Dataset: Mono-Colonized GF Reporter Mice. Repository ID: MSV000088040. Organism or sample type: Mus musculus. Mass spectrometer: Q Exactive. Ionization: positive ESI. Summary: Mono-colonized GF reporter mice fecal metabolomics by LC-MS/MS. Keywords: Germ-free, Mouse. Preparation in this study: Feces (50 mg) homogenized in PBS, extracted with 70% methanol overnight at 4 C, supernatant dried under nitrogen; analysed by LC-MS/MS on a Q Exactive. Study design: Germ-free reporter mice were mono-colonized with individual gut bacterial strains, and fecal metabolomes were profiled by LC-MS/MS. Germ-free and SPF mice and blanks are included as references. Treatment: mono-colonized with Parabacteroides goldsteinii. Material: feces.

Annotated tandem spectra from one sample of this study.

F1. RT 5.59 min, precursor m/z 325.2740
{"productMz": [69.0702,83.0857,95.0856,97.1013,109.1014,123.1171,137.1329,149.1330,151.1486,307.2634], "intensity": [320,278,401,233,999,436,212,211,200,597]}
Composition C20H37O3+; not identified further.
Assigned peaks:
  69.0702 = C5H9+
  83.0857 = C6H11+
  95.0856 = C7H11+
  97.1013 = C7H13+
  109.1014 = C8H13+
  123.1171 = C9H15+
  137.1329 = C10H17+ (loss of C10H20O3)
  149.1330 = C11H17+ (loss of C9H20O3)
  151.1486 = C11H19+ (loss of C9H18O3)
  307.2634 = C20H35O2+ (loss of H2O)

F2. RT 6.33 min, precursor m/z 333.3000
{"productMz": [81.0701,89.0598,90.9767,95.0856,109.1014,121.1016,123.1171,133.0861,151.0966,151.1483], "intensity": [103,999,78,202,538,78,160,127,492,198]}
Likely formula C19H40O4 ([M+H]+, ion C19H41O4+). Likely class: Organooxygen compounds.
Assigned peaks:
  81.0701 = C6H9+
  95.0856 = C7H11+
  109.1014 = C8H13+
  123.1171 = C9H15+
  151.0966 = C6H15O4+ (loss of C13H26)
  151.1483 = C11H19+ (loss of C8H22O4)
Ranked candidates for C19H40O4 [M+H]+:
  2-[2-(2-tridecoxyethoxy)ethoxy]ethanol, CCCCCCCCCCCCCOCCOCCOCCO: 0.50
  other: 0.50

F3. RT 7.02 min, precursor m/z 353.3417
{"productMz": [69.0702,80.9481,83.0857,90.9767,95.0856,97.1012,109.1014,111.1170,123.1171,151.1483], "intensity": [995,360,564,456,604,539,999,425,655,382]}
Composition C23H45O2+; not identified further.
Assigned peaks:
  69.0702 = C5H9+
  83.0857 = C6H11+
  95.0856 = C7H11+
  97.1012 = C7H13+
  109.1014 = C8H13+
  111.1170 = C8H15+
  123.1171 = C9H15+
  151.1483 = C11H19+

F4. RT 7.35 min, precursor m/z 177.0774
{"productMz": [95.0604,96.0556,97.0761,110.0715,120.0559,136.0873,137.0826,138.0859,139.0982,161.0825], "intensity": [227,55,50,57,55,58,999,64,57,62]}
Composition C8H9N4O+; not identified further.
Assigned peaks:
  95.0604 = C5H7N2+ (loss of C3H2N2O)
  96.0556 = C4H6N3+ (loss of C4H3NO)
  110.0715 = C5H8N3+ (loss of C3HNO)
  120.0559 = C6H6N3+ (loss of C2H3NO)
